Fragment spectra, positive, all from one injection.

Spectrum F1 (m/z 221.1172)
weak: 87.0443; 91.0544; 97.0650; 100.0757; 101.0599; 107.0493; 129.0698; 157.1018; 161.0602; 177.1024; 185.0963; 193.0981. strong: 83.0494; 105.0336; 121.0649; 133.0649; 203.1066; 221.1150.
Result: Ion formula C13H17O3+; adduct and structure open. Estimated probability 1.00. RT = 2.2 min.
Fragment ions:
  m/z 221.1150 C13H17O3+ (precursor)
  m/z 203.1066 C13H15O2+ loss of H2O
  m/z 185.0963 C13H13O+ loss of 2 H2O
  m/z 161.0602 C10H9O2+ loss of C3H8O
  m/z 157.1018 C12H13+ loss of CH2O2 + H2O
  m/z 133.0649 C9H9O+ loss of C4H8O2
  m/z 129.0698 C10H9+ loss of C3H8O3
  m/z 121.0649 C8H9O+ loss of C5H8O2
  m/z 107.0493 C7H7O+ loss of C6H10O2
  m/z 105.0336 C7H5O+ loss of C6H12O2
  m/z 101.0599 C5H9O2+ loss of C8H8O
  m/z 97.0650 C6H9O+ loss of C7H8O2
  m/z 91.0544 C7H7+ loss of C6H10O3
  m/z 87.0443 C4H7O2+ loss of C9H10O
  m/z 83.0494 C5H7O+ loss of C8H10O2

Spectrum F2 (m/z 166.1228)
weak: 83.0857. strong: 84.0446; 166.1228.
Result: Ion formula C10H16NO+; adduct and structure open. Estimated probability 0.98. RT = 2.3 min.
Fragment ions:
  m/z 166.1228 C10H16NO+ (precursor)
  m/z 84.0446 C4H6NO+ loss of C6H10
  m/z 83.0857 C6H11+ loss of C4H5NO

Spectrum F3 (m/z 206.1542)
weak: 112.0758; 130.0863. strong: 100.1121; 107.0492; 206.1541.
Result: C13H20NO+; most likely C13H19NO as [M+H]+. No structure assigned. Estimated probability 0.98. RT = 2.3 min.
Fragment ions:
  m/z 206.1541 C13H20NO+ (precursor)
  m/z 112.0758 C6H10NO+ loss of C7H10
  m/z 107.0492 C7H7O+ loss of C6H13N
  m/z 100.1121 C6H14N+ loss of C7H6O
Structure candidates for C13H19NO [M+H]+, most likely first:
  2-[(cyclohexylamino)methyl]phenol, Oc1ccccc1CNC1CCCCC1 46%
  something else 54%

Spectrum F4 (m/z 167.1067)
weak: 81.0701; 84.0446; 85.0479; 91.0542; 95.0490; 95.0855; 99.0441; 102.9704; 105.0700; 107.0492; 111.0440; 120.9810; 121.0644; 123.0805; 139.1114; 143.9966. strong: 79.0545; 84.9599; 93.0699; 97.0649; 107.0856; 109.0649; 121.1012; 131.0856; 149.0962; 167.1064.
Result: Ion formula C10H15O2+; adduct and structure open. Estimated probability 1.00. RT = 2.3 min.
Fragment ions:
  m/z 167.1064 C10H15O2+ (precursor)
  m/z 149.0962 C10H13O+ loss of H2O
  m/z 139.1114 C9H15O+ loss of CO
  m/z 131.0856 C10H11+ loss of 2 H2O
  m/z 121.1012 C9H13+ loss of CH2O2
  m/z 121.0644 C8H9O+ loss of C2H6O
  m/z 111.0440 C6H7O2+ loss of C4H8
  m/z 109.0649 C7H9O+ loss of C3H6O
  m/z 107.0856 C8H11+ loss of C2H4O2
  m/z 107.0492 C7H7O+ loss of C3H8O
  m/z 105.0700 C8H9+ loss of C2H6O2
  m/z 99.0441 C5H7O2+ loss of C5H8
  m/z 97.0649 C6H9O+ loss of C4H6O
  m/z 95.0855 C7H11+ loss of C3H4O2
  m/z 95.0490 C6H7O+ loss of C4H8O
  m/z 93.0699 C7H9+ loss of C3H6O2
  m/z 91.0542 C7H7+ loss of C3H8O2
  m/z 81.0701 C6H9+ loss of C4H6O2
  m/z 79.0545 C6H7+ loss of C4H8O2

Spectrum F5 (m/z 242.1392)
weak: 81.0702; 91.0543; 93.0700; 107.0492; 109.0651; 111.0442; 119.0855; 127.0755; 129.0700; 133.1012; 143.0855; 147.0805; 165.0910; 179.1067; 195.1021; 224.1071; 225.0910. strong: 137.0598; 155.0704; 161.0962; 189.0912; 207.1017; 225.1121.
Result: Ion formula C12H20NO4+; adduct and structure open. Estimated probability 1.00. RT = 2.3 min.
Fragment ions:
  m/z 225.1121 C12H17O4+ loss of NH3
  m/z 207.1017 C12H15O3+ loss of H2O + NH3
  m/z 195.1021 C11H15O3+ loss of CH5NO
  m/z 189.0912 C12H13O2+ loss of 2 H2O + NH3
  m/z 179.1067 C11H15O2+ loss of CH5NO2
  m/z 165.0910 C10H13O2+ loss of C2H7NO2
  m/z 161.0962 C11H13O+ loss of CH7NO3
  m/z 155.0704 C8H11O3+ loss of C4H9NO
  m/z 147.0805 C10H11O+ loss of C2H9NO3
  m/z 143.0855 C11H11+ loss of CH9NO4
  m/z 137.0598 C8H9O2+ loss of C4H11NO2
  m/z 133.1012 C10H13+ loss of C2H7NO4
  m/z 129.0700 C10H9+ loss of C2H11NO4
  m/z 127.0755 C7H11O2+ loss of C5H9NO2
  m/z 119.0855 C9H11+ loss of C3H9NO4
  m/z 111.0442 C6H7O2+ loss of C6H13NO2
  m/z 109.0651 C7H9O+ loss of C5H11NO3
  m/z 107.0492 C7H7O+ loss of C5H13NO3
  m/z 93.0700 C7H9+ loss of C5H11NO4
  m/z 91.0543 C7H7+ loss of C5H13NO4
  m/z 81.0702 C6H9+ loss of C6H11NO4

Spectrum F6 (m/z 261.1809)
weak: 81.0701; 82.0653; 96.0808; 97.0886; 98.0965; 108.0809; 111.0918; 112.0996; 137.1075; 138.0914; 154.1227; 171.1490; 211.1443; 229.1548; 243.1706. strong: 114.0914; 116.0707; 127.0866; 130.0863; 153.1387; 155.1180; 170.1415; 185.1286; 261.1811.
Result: C12H25N2O4+; most likely C12H24N2O4 as [M+H]+. No structure assigned. Estimated probability 0.89. RT = 2.3 min.
Fragment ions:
  m/z 261.1811 C12H25N2O4+ (precursor)
  m/z 243.1706 C12H23N2O3+ loss of H2O
  m/z 229.1548 C11H21N2O3+ loss of CH4O
  m/z 211.1443 C11H19N2O2+ loss of CH6O2
  m/z 185.1286 C9H17N2O2+ loss of C3H8O2
  m/z 171.1490 C9H19N2O+ loss of C3H6O3
  m/z 155.1180 C8H15N2O+ loss of C4H10O3
  m/z 154.1227 C9H16NO+ loss of C3H9NO3
  m/z 153.1387 C9H17N2+ loss of C3H8O4
  m/z 138.0914 C8H12NO+ loss of C4H13NO3
  m/z 137.1075 C8H13N2+ loss of C4H12O4
  m/z 130.0863 C6H12NO2+ loss of C6H13NO2
  m/z 127.0866 C6H11N2O+ loss of C6H14O3
  m/z 116.0707 C5H10NO2+ loss of C7H15NO2
  m/z 114.0914 C6H12NO+ loss of C6H13NO3
  m/z 111.0918 C6H11N2+ loss of C6H14O4
  m/z 108.0809 C7H10N+ loss of C5H15NO4
  m/z 98.0965 C6H12N+ loss of C6H13NO4
  m/z 96.0808 C6H10N+ loss of C6H15NO4
  m/z 82.0653 C5H8N+ loss of C7H17NO4
  m/z 81.0701 C6H9+ loss of C6H16N2O4

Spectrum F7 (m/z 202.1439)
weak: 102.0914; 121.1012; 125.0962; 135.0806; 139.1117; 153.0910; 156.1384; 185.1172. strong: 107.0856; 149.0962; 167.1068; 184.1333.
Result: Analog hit: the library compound | NCC1(CC(=O)O)CC2CCC2C1 | [M+H]+ | delta +18.0106 | +H2O. That gives C10H20NO3+. The formula is firmer than the structure. RT = 2.3 min.
Fragment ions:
  m/z 185.1172 C10H17O3+ loss of NH3
  m/z 184.1333 C10H18NO2+ loss of H2O
  m/z 167.1068 C10H15O2+ loss of H2O + NH3
  m/z 149.0962 C10H13O+ loss of 2 H2O + NH3
  m/z 139.1117 C9H15O+ loss of CH5NO2
  m/z 125.0962 C8H13O+ loss of C2H7NO2
  m/z 121.1012 C9H13+ loss of CH7NO3
  m/z 107.0856 C8H11+ loss of C2H9NO3

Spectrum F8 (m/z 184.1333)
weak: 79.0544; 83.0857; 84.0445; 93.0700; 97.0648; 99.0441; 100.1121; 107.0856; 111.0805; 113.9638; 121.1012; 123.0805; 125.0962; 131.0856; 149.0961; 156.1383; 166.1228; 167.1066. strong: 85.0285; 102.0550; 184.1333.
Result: Ion formula C10H18NO2+; adduct and structure open. Estimated probability 1.00. RT = 2.3 min.
Fragment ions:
  m/z 184.1333 C10H18NO2+ (precursor)
  m/z 167.1066 C10H15O2+ loss of NH3
  m/z 166.1228 C10H16NO+ loss of H2O
  m/z 156.1383 C9H18NO+ loss of CO
  m/z 149.0961 C10H13O+ loss of H2O + NH3
  m/z 131.0856 C10H11+ loss of 2 H2O + NH3
  m/z 125.0962 C8H13O+ loss of C2H5NO
  m/z 121.1012 C9H13+ loss of CH5NO2
  m/z 111.0805 C7H11O+ loss of C3H7NO
  m/z 107.0856 C8H11+ loss of C2H7NO2
  m/z 102.0550 C4H8NO2+ loss of C6H10
  m/z 100.1121 C6H14N+ loss of C4H4O2
  m/z 99.0441 C5H7O2+ loss of C5H11N
  m/z 97.0648 C6H9O+ loss of C4H9NO
  m/z 93.0700 C7H9+ loss of C3H9NO2
  m/z 85.0285 C4H5O2+ loss of C6H13N
  m/z 84.0445 C4H6NO+ loss of C6H12O
  m/z 83.0857 C6H11+ loss of C4H7NO2
  m/z 79.0544 C6H7+ loss of C4H11NO2

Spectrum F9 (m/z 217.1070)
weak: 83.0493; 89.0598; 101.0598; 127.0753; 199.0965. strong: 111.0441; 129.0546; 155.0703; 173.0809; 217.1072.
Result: Ion formula C10H17O5+; adduct and structure open. Estimated probability 0.99. RT = 2.3 min.
Fragment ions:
  m/z 217.1072 C10H17O5+ (precursor)
  m/z 199.0965 C10H15O4+ loss of H2O
  m/z 173.0809 C8H13O4+ loss of C2H4O
  m/z 155.0703 C8H11O3+ loss of C2H6O2
  m/z 129.0546 C6H9O3+ loss of C4H8O2
  m/z 127.0753 C7H11O2+ loss of C3H6O3
  m/z 111.0441 C6H7O2+ loss of C4H10O3
  m/z 101.0598 C5H9O2+ loss of C5H8O3
  m/z 89.0598 C4H9O2+ loss of C6H8O3
  m/z 83.0493 C5H7O+ loss of C5H10O4

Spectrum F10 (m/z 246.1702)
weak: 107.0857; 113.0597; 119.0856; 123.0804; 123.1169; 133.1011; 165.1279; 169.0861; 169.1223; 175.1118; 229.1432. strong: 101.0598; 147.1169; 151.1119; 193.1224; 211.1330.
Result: Ion formula C12H24NO4+; adduct and structure open. Estimated probability 1.00. RT = 2.3 min.
Fragment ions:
  m/z 229.1432 C12H21O4+ loss of NH3
  m/z 211.1330 C12H19O3+ loss of H2O + NH3
  m/z 193.1224 C12H17O2+ loss of 2 H2O + NH3
  m/z 175.1118 C12H15O+ loss of H9NO3
  m/z 169.1223 C10H17O2+ loss of C2H7NO2
  m/z 169.0861 C9H13O3+ loss of C3H11NO
  m/z 165.1279 C11H17O+ loss of CH7NO3
  m/z 151.1119 C10H15O+ loss of C2H9NO3
  m/z 147.1169 C11H15+ loss of CH9NO4
  m/z 133.1011 C10H13+ loss of C2H11NO4
  m/z 123.1169 C9H15+ loss of C3H9NO4
  m/z 119.0856 C9H11+ loss of C3H13NO4
  m/z 113.0597 C6H9O2+ loss of C6H15NO2
  m/z 107.0857 C8H11+ loss of C4H13NO4
  m/z 101.0598 C5H9O2+ loss of C7H15NO2

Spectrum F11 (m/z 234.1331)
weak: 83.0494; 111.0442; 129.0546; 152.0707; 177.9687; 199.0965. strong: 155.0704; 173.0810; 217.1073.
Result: Ion formula C10H20NO5+; adduct and structure open. Estimated probability 1.00. RT = 2.3 min.
Fragment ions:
  m/z 217.1073 C10H17O5+ loss of NH3
  m/z 199.0965 C10H15O4+ loss of H2O + NH3
  m/z 173.0810 C8H13O4+ loss of C2H7NO
  m/z 155.0704 C8H11O3+ loss of C2H9NO2
  m/z 152.0707 C8H10NO2+ loss of C2H10O3
  m/z 129.0546 C6H9O3+ loss of C4H11NO2
  m/z 111.0442 C6H7O2+ loss of C4H13NO3
  m/z 83.0494 C5H7O+ loss of C5H13NO4

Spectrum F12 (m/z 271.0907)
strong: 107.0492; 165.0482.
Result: C15H15N2OS+; most likely C15H14N2OS as [M+H]+. No structure assigned. Estimated probability 0.96. RT = 2.4 min.
Fragment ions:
  m/z 165.0482 C8H9N2S+ loss of C7H6O
  m/z 107.0492 C7H7O+ loss of C8H8N2S

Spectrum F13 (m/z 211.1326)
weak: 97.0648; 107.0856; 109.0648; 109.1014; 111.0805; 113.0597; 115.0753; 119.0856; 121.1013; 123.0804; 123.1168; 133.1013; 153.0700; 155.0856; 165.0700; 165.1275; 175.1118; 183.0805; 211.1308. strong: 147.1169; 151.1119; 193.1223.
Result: Ion formula C12H19O3+; adduct and structure open. Estimated probability 1.00. Possibly an in-source product of F10. RT = 2.4 min.
Fragment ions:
  m/z 211.1308 C12H19O3+ (precursor)
  m/z 193.1223 C12H17O2+ loss of H2O
  m/z 175.1118 C12H15O+ loss of 2 H2O
  m/z 165.1275 C11H17O+ loss of CH2O2
  m/z 151.1119 C10H15O+ loss of C2H4O2
  m/z 147.1169 C11H15+ loss of CH2O2 + H2O
  m/z 133.1013 C10H13+ loss of C2H6O3
  m/z 123.1168 C9H15+ loss of C3H4O3
  m/z 121.1013 C9H13+ loss of C3H6O3
  m/z 119.0856 C9H11+ loss of C3H8O3
  m/z 115.0753 C6H11O2+ loss of C6H8O
  m/z 113.0597 C6H9O2+ loss of C6H10O
  m/z 111.0805 C7H11O+ loss of C5H8O2
  m/z 109.1014 C8H13+ loss of C4H6O3
  m/z 109.0648 C7H9O+ loss of C5H10O2
  m/z 107.0856 C8H11+ loss of C4H8O3
  m/z 97.0648 C6H9O+ loss of C6H10O2

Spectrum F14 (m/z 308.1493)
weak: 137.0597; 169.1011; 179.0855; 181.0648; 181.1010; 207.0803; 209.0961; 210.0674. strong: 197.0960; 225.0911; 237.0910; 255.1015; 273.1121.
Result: Ion formula C16H22NO5+; adduct and structure open. Estimated probability 1.00. RT = 2.4 min.
Fragment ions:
  m/z 273.1121 C16H17O4+ loss of H2O + NH3
  m/z 255.1015 C16H15O3+ loss of 2 H2O + NH3
  m/z 237.0910 C16H13O2+ loss of H9NO3
  m/z 225.0911 C15H13O2+ loss of CH9NO3
  m/z 209.0961 C15H13O+ loss of CH9NO4
  m/z 207.0803 C15H11O+ loss of CH11NO4
  m/z 197.0960 C14H13O+ loss of C2H9NO4
  m/z 181.1010 C14H13+ loss of C2H9NO5
  m/z 181.0648 C13H9O+ loss of C3H13NO4
  m/z 179.0855 C14H11+ loss of C2H11NO5
  m/z 169.1011 C13H13+ loss of C3H9NO5
  m/z 137.0597 C8H9O2+ loss of C8H13NO3
Structure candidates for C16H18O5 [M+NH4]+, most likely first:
  OCc1cc(Cc2cc(CO)c(O)c(CO)c2)ccc1O 13%
  OCc1cc(Cc2cccc(CO)c2O)cc(CO)c1O 8%
  OCc1cc(CO)c(O)c(Cc2cccc(CO)c2O)c1 8%
  OCc1cccc(Oc2cccc(CO)c2CO)c1CO 3%
  something else 68%

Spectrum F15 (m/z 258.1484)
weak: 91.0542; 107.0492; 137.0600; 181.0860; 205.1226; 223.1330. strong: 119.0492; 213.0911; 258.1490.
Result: Ion formula C16H20NO2+; adduct and structure open. Estimated probability 1.00. RT = 2.4 min.
Fragment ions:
  m/z 258.1490 C16H20NO2+ (precursor)
  m/z 213.0911 C14H13O2+ loss of C2H7N
  m/z 205.1226 C13H17O2+ loss of C3H3N
  m/z 137.0600 C8H9O2+ loss of C8H11N
  m/z 119.0492 C8H7O+ loss of C8H13NO
  m/z 107.0492 C7H7O+ loss of C9H13NO
  m/z 91.0542 C7H7+ loss of C9H13NO2

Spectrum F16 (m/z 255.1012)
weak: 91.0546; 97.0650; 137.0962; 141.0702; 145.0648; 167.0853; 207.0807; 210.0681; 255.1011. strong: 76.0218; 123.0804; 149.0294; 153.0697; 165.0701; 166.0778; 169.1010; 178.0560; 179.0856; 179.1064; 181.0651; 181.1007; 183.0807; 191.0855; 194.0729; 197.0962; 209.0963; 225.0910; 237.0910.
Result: Ion formula C16H15O3+; adduct and structure open. Possibly formed in the source. Estimated probability 0.99. RT = 2.4 min.
Fragment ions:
  m/z 255.1011 C16H15O3+ (precursor)
  m/z 237.0910 C16H13O2+ loss of H2O
  m/z 225.0910 C15H13O2+ loss of CH2O
  m/z 210.0681 C14H10O2+•
  m/z 209.0963 C15H13O+ loss of CH2O2
  m/z 207.0807 C15H11O+ loss of CH4O2
  m/z 197.0962 C14H13O+ loss of C2H2O2
  m/z 194.0729 C14H10O+•
  m/z 191.0855 C15H11+ loss of CH2O2 + H2O
  m/z 183.0807 C13H11O+ loss of C3H4O2
  m/z 181.1007 C14H13+ loss of C2H2O3
  m/z 181.0651 C13H9O+ loss of C3H6O2
  m/z 179.0856 C14H11+ loss of C2H4O3
  m/z 169.1010 C13H13+ loss of C3H2O3
  m/z 167.0853 C13H11+ loss of C3H4O3
  m/z 166.0778 C13H10+•
  m/z 165.0701 C13H9+ loss of C3H6O3
  m/z 153.0697 C12H9+ loss of C4H6O3
  m/z 145.0648 C10H9O+ loss of C6H6O2
  m/z 141.0702 C11H9+ loss of C5H6O3
  m/z 97.0650 C6H9O+ loss of C10H6O2
  m/z 91.0546 C7H7+ loss of C9H8O3

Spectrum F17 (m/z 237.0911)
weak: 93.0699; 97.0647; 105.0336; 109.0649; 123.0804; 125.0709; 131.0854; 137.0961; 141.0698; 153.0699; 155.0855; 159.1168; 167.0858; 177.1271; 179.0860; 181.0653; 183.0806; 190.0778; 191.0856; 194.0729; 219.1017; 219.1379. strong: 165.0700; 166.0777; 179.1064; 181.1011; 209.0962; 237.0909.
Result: Ion formula C16H13O2+; adduct and structure open. Possibly formed in the source. Estimated probability 1.00. RT = 2.4 min.
Fragment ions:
  m/z 237.0909 C16H13O2+ (precursor)
  m/z 209.0962 C15H13O+ loss of CO
  m/z 194.0729 C14H10O+•
  m/z 191.0856 C15H11+ loss of CH2O2
  m/z 183.0806 C13H11O+ loss of C3H2O
  m/z 181.1011 C14H13+ loss of C2O2
  m/z 181.0653 C13H9O+ loss of C3H4O
  m/z 179.0860 C14H11+ loss of C2H2O2
  m/z 167.0858 C13H11+ loss of C3H2O2
  m/z 166.0777 C13H10+•
  m/z 165.0700 C13H9+ loss of C3H4O2
  m/z 155.0855 C12H11+ loss of C4H2O2
  m/z 153.0699 C12H9+ loss of C4H4O2
  m/z 141.0698 C11H9+ loss of C5H4O2
  m/z 105.0336 C7H5O+ loss of C9H8O

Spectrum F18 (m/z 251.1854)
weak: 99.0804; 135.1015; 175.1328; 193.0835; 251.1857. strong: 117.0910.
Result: C12H27O5+; most likely C12H26O5 as [M+H]+. No structure assigned. Likely class: Organooxygen compounds. Estimated probability 0.98. RT = 2.4 min.
Fragment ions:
  m/z 251.1857 C12H27O5+ (precursor)
  m/z 175.1328 C9H19O3+ loss of C3H8O2
  m/z 135.1015 C6H15O3+ loss of C6H12O2
  m/z 117.0910 C6H13O2+ loss of C6H14O3
  m/z 99.0804 C6H11O+ loss of C6H16O4
Structure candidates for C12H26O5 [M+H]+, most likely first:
  CC(O)COCC(C)OC(C)COCC(C)O 29%
  Tetrapropylene glycol, CC(O)COC(C)COC(C)COC(C)CO 18%
  CC(O)COC(C)COCC(C)OCC(C)O 17%
  1-[2-[2-(2-hydroxypropoxy)propoxy]propoxy]propan-2-ol, CC(O)COCC(C)OCC(C)OCC(C)O 9%
  3-[3-[3-(3-hydroxypropoxy)propoxy]propoxy]propan-1-ol, OCCCOCCCOCCCOCCCO 9%
  something else 18%

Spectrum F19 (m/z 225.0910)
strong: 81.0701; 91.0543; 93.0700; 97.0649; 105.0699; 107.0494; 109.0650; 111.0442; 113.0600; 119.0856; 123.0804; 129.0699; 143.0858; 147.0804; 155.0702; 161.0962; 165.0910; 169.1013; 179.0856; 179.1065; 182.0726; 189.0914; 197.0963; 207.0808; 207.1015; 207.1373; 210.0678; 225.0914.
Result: Ion formula C15H13O2+; adduct and structure open. Estimated probability 1.00. RT = 2.4 min.
Fragment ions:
  m/z 225.0914 C15H13O2+ (precursor)
  m/z 210.0678 C14H10O2+•
  m/z 207.0808 C15H11O+ loss of H2O
  m/z 197.0963 C14H13O+ loss of CO
  m/z 182.0726 C13H10O+•
  m/z 179.0856 C14H11+ loss of CH2O2
  m/z 169.1013 C13H13+ loss of C2O2
  m/z 143.0858 C11H11+ loss of C4H2O2
  m/z 129.0699 C10H9+ loss of C5H4O2
  m/z 111.0442 C6H7O2+ loss of C9H6
  m/z 109.0650 C7H9O+ loss of C8H4O
  m/z 107.0494 C7H7O+ loss of C8H6O
  m/z 105.0699 C8H9+ loss of C7H4O2
  m/z 93.0700 C7H9+ loss of C8H4O2
  m/z 91.0543 C7H7+ loss of C8H6O2

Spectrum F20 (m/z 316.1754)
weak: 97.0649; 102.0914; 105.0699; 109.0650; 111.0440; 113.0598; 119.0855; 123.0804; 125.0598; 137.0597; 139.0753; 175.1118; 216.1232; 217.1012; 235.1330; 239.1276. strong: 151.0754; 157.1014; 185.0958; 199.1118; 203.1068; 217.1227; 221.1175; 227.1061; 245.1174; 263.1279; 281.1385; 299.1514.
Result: C15H26NO6+; most likely C15H22O6 as [M+NH4]+. No structure assigned. Estimated probability 0.99. RT = 2.4 min.
Fragment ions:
  m/z 281.1385 C15H21O5+ loss of H2O + NH3
  m/z 263.1279 C15H19O4+ loss of 2 H2O + NH3
  m/z 245.1174 C15H17O3+ loss of H9NO3
  m/z 239.1276 C13H19O4+ loss of C2H7NO2
  m/z 235.1330 C14H19O3+ loss of CH7NO3
  m/z 227.1061 C15H15O2+ loss of H11NO4
  m/z 221.1175 C13H17O3+ loss of C2H9NO3
  m/z 217.1227 C14H17O2+ loss of CH9NO4
  m/z 216.1232 C10H18NO4+ loss of C5H8O2
  m/z 203.1068 C13H15O2+ loss of C2H11NO4
  m/z 199.1118 C14H15O+ loss of CH11NO5
  m/z 185.0958 C13H13O+ loss of C2H13NO5
  m/z 175.1118 C12H15O+ loss of C3H11NO5
  m/z 157.1014 C12H13+ loss of C3H13NO6
  m/z 151.0754 C9H11O2+ loss of C6H15NO4
  m/z 139.0753 C8H11O2+ loss of C7H15NO4
  m/z 137.0597 C8H9O2+ loss of C7H17NO4
  m/z 125.0598 C7H9O2+ loss of C8H17NO4
  m/z 119.0855 C9H11+ loss of C6H15NO6
  m/z 113.0598 C6H9O2+
  m/z 111.0440 C6H7O2+
  m/z 109.0650 C7H9O+
  m/z 105.0699 C8H9+
  m/z 97.0649 C6H9O+

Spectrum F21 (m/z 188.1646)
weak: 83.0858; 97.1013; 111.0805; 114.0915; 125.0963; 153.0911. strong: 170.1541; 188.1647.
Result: C10H22NO2+; most likely C10H21NO2 as [M+H]+. No structure assigned. Estimated probability 0.82. RT = 2.4 min.
Fragment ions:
  m/z 188.1647 C10H22NO2+ (precursor)
  m/z 170.1541 C10H20NO+ loss of H2O
  m/z 125.0963 C8H13O+ loss of C2H9NO
  m/z 114.0915 C6H12NO+ loss of C4H10O
  m/z 111.0805 C7H11O+ loss of C3H11NO
  m/z 97.1013 C7H13+ loss of C3H9NO2
  m/z 83.0858 C6H11+ loss of C4H11NO2

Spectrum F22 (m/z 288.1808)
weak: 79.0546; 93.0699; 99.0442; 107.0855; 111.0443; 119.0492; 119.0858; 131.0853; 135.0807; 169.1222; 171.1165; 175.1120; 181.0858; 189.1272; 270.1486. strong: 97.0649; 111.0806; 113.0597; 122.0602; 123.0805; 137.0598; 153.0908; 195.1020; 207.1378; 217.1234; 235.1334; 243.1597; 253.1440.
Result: Ion formula C14H26NO5+; adduct and structure open. Estimated probability 0.99. RT = 2.5 min.
Fragment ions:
  m/z 253.1440 C14H21O4+ loss of H2O + NH3
  m/z 243.1597 C13H23O4+ loss of CH3NO
  m/z 235.1334 C14H19O3+ loss of 2 H2O + NH3
  m/z 217.1234 C14H17O2+ loss of H9NO3
  m/z 207.1378 C13H19O2+ loss of CH7NO3
  m/z 195.1020 C11H15O3+ loss of C3H11NO2
  m/z 189.1272 C13H17O+ loss of CH9NO4
  m/z 175.1120 C12H15O+ loss of C2H11NO4
  m/z 171.1165 C13H15+ loss of CH11NO5
  m/z 169.1222 C10H17O2+ loss of C4H9NO3
  m/z 153.0908 C9H13O2+ loss of C5H13NO3
  m/z 137.0598 C8H9O2+ loss of C6H17NO3
  m/z 135.0807 C9H11O+ loss of C5H15NO4
  m/z 131.0853 C10H11+ loss of C4H15NO5
  m/z 119.0858 C9H11+ loss of C5H15NO5
  m/z 119.0492 C8H7O+ loss of C6H19NO4
  m/z 113.0597 C6H9O2+ loss of C8H17NO3
  m/z 111.0806 C7H11O+ loss of C7H15NO4
  m/z 111.0443 C6H7O2+ loss of C8H19NO3
  m/z 107.0855 C8H11+ loss of C6H15NO5
  m/z 99.0442 C5H7O2+ loss of C9H19NO3
  m/z 97.0649 C6H9O+ loss of C8H17NO4
  m/z 93.0699 C7H9+ loss of C7H17NO5
  m/z 79.0546 C6H7+

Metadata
Organism or sample type: Marinobacter
Mass spectrometer: Q Exactive
Preparation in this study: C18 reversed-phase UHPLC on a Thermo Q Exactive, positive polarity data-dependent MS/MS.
Study design: Small molecules were examined in the inhibitory zone of Marinobacter cultures. Cultures appear to be grown with and without 3 mM iron, with A and B series replicates, and compared by LC-MS/MS.
Sample: treatment: iron 3 mM
Title: Bacterial inhibitory zone exp 20190118
